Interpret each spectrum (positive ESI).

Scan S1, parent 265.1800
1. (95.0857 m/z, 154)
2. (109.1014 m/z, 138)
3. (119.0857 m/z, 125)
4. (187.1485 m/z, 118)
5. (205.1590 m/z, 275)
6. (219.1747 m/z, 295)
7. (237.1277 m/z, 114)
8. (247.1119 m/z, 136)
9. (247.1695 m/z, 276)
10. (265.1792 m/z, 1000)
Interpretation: Ion formula C16H25O3+; adduct and structure open. Elutes at 18.2 min.
Fragment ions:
  95.0857 C7H11+ (C9H14O3 lost)
  109.1014 C8H13+ (C8H12O3 lost)
  119.0857 C9H11+ (C7H14O3 lost)
  187.1485 C14H19+ (C2H6O3 lost)
  205.1590 C14H21O+ (C2H4O2 lost)
  219.1747 C15H23O+ (CH2O2 lost)
  247.1695 C16H23O2+ (H2O lost)
  265.1792 C16H25O3+ (precursor)

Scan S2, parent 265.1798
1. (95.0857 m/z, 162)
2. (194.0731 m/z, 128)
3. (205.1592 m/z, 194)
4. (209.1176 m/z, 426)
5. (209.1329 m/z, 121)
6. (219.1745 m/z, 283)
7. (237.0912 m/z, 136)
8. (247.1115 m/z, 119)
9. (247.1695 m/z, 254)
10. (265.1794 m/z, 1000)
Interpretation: Ion formula C16H25O3+; adduct and structure open. Elutes at 18.3 min.
Fragment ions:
  95.0857 C7H11+ (C9H14O3 lost)
  205.1592 C14H21O+ (C2H4O2 lost)
  209.1176 C12H17O3+ (C4H8 lost)
  219.1745 C15H23O+ (CH2O2 lost)
  247.1695 C16H23O2+ (H2O lost)
  265.1794 C16H25O3+ (precursor)

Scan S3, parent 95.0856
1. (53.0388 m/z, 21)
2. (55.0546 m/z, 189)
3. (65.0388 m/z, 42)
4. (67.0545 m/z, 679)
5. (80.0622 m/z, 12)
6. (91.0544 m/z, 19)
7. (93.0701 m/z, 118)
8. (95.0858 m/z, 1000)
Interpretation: Ion formula C7H11+; adduct and structure open. Elutes at 18.1 min.
Fragment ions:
  55.0546 C4H7+ (C3H4 lost)
  65.0388 C5H5+ (C2H6 lost)
  67.0545 C5H7+ (C2H4 lost)
  95.0858 C7H11+ (precursor)

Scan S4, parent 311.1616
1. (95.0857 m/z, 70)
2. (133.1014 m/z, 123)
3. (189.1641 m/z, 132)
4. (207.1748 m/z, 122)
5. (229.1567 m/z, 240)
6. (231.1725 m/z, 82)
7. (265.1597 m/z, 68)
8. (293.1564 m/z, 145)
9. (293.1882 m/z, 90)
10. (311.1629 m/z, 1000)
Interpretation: Ion formula C18H24NaO3+; adduct and structure open. Another ion of the same compound would help confirm this. Elutes at 18.4 min.
Fragment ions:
  95.0857 C7H11+
  133.1014 C10H13+ (C8H11NaO3 lost)
  189.1641 C14H21+ (C4H3NaO3 lost)
  207.1748 C14H23O+ (C4HNaO2 lost)
  229.1567 C14H22NaO+ (C4H2O2 lost)
  311.1629 C18H24NaO3+ (precursor)

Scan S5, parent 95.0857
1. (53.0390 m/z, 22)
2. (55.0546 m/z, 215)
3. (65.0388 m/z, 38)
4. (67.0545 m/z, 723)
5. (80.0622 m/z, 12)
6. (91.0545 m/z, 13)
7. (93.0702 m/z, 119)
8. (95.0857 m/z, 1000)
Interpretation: Ion formula C7H11+; adduct and structure open. Elutes at 18.2 min.
Fragment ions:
  55.0546 C4H7+ (C3H4 lost)
  65.0388 C5H5+ (C2H6 lost)
  67.0545 C5H7+ (C2H4 lost)
  95.0857 C7H11+ (precursor)

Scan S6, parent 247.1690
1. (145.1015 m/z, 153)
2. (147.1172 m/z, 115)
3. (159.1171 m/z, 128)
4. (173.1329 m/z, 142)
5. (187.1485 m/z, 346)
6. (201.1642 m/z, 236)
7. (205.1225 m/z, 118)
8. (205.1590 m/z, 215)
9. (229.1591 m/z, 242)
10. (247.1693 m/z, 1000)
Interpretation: Ion formula C16H23O2+; adduct and structure open. Elutes at 18.2 min.
Fragment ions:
  145.1015 C11H13+ (C5H10O2 lost)
  147.1172 C11H15+ (C5H8O2 lost)
  159.1171 C12H15+ (C4H8O2 lost)
  173.1329 C13H17+ (C3H6O2 lost)
  187.1485 C14H19+ (C2H4O2 lost)
  201.1642 C15H21+ (CH2O2 lost)
  205.1225 C13H17O2+ (C3H6 lost)
  205.1590 C14H21O+ (C2H2O lost)
  229.1591 C16H21O+ (H2O lost)
  247.1693 C16H23O2+ (precursor)

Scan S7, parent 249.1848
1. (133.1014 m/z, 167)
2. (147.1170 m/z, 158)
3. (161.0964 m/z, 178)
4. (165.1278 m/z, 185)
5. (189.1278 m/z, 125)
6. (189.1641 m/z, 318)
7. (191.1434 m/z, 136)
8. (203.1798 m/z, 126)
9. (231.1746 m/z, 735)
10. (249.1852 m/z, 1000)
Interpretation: Likely formula C16H24O2 ([M+H]+, ion C16H25O2+). Elutes at 18.3 min.
Fragment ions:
  133.1014 C10H13+ (C6H12O2 lost)
  147.1170 C11H15+ (C5H10O2 lost)
  161.0964 C11H13O+ (C5H12O lost)
  165.1278 C11H17O+ (C5H8O lost)
  189.1278 C13H17O+ (C3H8O lost)
  189.1641 C14H21+ (C2H4O2 lost)
  191.1434 C13H19O+ (C3H6O lost)
  203.1798 C15H23+ (CH2O2 lost)
  231.1746 C16H23O+ (H2O lost)
  249.1852 C16H25O2+ (precursor)

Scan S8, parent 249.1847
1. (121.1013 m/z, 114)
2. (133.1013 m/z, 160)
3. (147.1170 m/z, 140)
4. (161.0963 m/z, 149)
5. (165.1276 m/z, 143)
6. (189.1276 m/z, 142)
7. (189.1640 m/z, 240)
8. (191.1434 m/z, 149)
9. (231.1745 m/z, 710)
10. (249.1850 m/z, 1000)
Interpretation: Likely formula C16H24O2 ([M+H]+, ion C16H25O2+). Elutes at 18.1 min.
Fragment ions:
  121.1013 C9H13+ (C7H12O2 lost)
  133.1013 C10H13+ (C6H12O2 lost)
  147.1170 C11H15+ (C5H10O2 lost)
  161.0963 C11H13O+ (C5H12O lost)
  165.1276 C11H17O+ (C5H8O lost)
  189.1276 C13H17O+ (C3H8O lost)
  189.1640 C14H21+ (C2H4O2 lost)
  191.1434 C13H19O+ (C3H6O lost)
  231.1745 C16H23O+ (H2O lost)
  249.1850 C16H25O2+ (precursor)

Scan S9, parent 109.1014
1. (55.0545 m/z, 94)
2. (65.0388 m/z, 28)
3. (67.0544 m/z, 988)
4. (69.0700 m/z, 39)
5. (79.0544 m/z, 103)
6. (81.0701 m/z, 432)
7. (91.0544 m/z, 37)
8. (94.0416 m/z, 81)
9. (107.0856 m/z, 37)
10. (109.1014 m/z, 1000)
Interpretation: Ion formula C8H13+; adduct and structure open. Elutes at 18.3 min.
Fragment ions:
  55.0545 C4H7+ (C4H6 lost)
  67.0544 C5H7+ (C3H6 lost)
  79.0544 C6H7+ (C2H6 lost)
  81.0701 C6H9+ (C2H4 lost)
  109.1014 C8H13+ (precursor)

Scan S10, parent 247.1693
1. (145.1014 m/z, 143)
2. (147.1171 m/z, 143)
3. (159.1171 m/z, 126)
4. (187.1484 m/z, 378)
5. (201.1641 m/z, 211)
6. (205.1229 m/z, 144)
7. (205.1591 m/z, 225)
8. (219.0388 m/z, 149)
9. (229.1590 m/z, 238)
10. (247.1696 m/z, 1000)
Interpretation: Ion formula C16H23O2+; adduct and structure open. Elutes at 18.4 min.
Fragment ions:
  145.1014 C11H13+ (C5H10O2 lost)
  147.1171 C11H15+ (C5H8O2 lost)
  159.1171 C12H15+ (C4H8O2 lost)
  187.1484 C14H19+ (C2H4O2 lost)
  201.1641 C15H21+ (CH2O2 lost)
  205.1229 C13H17O2+ (C3H6 lost)
  205.1591 C14H21O+ (C2H2O lost)
  229.1590 C16H21O+ (H2O lost)
  247.1696 C16H23O2+ (precursor)

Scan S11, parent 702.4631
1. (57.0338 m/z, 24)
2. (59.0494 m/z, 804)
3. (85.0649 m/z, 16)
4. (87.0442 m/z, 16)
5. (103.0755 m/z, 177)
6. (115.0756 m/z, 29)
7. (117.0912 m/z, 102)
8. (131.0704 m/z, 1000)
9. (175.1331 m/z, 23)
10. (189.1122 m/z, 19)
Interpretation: Likely formula C33H64O14 ([M+NH4]+, ion C33H68NO14+). Class: Carboxylic acids and derivatives. Elutes at 18.5 min.
Fragment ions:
  59.0494 C3H7O+
  103.0755 C5H11O2+
  117.0912 C6H13O2+
  131.0704 C6H11O3+

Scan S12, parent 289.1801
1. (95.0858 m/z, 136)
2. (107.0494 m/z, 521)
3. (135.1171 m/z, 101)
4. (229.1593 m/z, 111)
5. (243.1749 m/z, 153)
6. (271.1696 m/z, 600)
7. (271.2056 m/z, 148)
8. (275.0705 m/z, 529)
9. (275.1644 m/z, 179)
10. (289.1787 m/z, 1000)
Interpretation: Ion formula C18H25O3+; adduct and structure open. Elutes at 18.3 min.
Fragment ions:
  95.0858 C7H11+ (C11H14O3 lost)
  107.0494 C7H7O+ (C11H18O2 lost)
  135.1171 C10H15+ (C8H10O3 lost)
  229.1593 C16H21O+ (C2H4O2 lost)
  243.1749 C17H23O+ (CH2O2 lost)
  271.1696 C18H23O2+ (H2O lost)
  275.1644 C17H23O3+ (CH2 lost)
  289.1787 C18H25O3+ (precursor)

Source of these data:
Mass spectrometer: Q Exactive HF
Method: LC-HRMS Q Exactive HF, positive mode
Setting: river, Luxembourg monitoring
Material: river surface water
Extract: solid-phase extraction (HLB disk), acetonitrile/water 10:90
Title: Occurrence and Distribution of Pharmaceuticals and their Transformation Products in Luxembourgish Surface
